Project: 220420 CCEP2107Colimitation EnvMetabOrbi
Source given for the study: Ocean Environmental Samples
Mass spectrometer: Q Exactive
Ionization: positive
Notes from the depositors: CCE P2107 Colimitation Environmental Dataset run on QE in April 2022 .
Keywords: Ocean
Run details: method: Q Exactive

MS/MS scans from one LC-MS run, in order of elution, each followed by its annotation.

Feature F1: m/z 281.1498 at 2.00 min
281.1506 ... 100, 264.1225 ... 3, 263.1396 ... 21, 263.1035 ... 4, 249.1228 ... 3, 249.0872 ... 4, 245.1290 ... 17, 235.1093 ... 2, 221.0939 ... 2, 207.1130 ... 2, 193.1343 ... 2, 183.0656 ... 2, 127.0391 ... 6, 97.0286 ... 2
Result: Composition C14H21N2O4+; not identified further. (p = 0.91)

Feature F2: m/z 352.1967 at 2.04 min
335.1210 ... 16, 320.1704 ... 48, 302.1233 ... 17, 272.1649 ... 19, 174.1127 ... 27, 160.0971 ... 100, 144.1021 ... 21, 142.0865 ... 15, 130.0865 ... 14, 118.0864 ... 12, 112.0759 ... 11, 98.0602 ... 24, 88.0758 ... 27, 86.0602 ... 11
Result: Likely formula C15H29NO8 ([M+H]+, ion C15H30NO8+). (p = 0.96)

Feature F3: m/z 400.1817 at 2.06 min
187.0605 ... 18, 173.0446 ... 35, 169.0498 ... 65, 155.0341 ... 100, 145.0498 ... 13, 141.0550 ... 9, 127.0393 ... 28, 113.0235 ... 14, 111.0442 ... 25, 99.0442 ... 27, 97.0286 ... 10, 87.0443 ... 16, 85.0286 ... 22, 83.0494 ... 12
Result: Likely formula C15H26O11 ([M+NH4]+, ion C15H30NO11+). (p = 0.98)

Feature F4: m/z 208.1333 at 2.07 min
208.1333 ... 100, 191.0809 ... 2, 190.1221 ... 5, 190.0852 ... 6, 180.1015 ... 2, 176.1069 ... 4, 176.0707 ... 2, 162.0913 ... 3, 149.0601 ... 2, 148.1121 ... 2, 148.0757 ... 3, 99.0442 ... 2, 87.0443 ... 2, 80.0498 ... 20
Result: Composition C12H18NO2+; not identified further. (p = 0.99)

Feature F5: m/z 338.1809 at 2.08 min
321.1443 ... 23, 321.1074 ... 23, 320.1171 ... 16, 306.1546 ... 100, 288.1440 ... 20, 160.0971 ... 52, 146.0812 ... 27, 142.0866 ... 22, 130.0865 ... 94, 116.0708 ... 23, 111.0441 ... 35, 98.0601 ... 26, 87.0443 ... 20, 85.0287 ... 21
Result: Likely formula C14H27NO8 ([M+H]+, ion C14H28NO8+). Class: Organooxygen compounds. (p = 0.93)

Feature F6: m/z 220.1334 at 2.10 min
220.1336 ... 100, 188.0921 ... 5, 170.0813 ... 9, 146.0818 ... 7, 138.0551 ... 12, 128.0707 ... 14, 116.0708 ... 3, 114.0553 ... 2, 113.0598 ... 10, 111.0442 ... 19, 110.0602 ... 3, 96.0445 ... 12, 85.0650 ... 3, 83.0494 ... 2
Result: Likely formula C13H17NO2 ([M+H]+, ion C13H18NO2+). (p = 0.79)

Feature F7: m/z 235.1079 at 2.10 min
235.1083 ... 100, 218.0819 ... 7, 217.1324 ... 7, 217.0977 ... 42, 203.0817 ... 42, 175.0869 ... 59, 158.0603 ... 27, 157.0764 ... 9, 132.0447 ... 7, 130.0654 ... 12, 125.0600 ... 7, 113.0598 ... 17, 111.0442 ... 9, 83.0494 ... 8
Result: Composition C12H15N2O3+; not identified further. (p = 0.99)

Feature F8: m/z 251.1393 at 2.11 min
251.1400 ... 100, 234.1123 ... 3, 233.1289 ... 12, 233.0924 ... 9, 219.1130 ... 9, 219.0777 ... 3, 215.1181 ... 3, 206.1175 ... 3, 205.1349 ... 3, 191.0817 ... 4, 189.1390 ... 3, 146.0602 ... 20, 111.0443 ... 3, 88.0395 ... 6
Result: Composition C13H19N2O3+; not identified further. (p = 1.00)

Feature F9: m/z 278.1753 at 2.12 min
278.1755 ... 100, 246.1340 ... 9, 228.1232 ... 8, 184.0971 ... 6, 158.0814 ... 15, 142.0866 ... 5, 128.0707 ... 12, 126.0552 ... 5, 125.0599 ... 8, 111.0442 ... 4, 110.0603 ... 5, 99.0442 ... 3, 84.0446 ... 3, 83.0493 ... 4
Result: Composition C16H24NO3+; not identified further. (p = 0.98)

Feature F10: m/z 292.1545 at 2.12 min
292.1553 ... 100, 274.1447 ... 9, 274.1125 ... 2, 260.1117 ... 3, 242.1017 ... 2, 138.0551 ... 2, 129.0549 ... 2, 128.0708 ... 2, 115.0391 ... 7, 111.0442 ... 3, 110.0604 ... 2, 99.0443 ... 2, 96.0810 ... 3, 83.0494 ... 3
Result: Composition C16H22NO4+; not identified further. (p = 0.99)

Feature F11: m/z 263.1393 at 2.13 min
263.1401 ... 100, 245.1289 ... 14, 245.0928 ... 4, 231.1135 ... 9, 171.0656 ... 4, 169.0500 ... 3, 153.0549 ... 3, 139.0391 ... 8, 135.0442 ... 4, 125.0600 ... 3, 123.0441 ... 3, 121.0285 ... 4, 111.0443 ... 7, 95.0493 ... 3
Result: Composition C14H19N2O3+; not identified further. (p = 0.99)

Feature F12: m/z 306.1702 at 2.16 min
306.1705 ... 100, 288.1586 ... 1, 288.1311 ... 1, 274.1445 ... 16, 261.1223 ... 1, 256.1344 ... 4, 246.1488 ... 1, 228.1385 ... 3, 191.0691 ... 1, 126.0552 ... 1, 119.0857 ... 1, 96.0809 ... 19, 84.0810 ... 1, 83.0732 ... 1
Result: Likely formula C17H23NO4 ([M+H]+, ion C17H24NO4+). (p = 0.78).
Candidates for C17H23NO4 [M+H]+, with the chance of each: COC1CC=C2CCN3CCCC4(O)COC(=O)C=C4C23C1: 19% | none of these: 81%
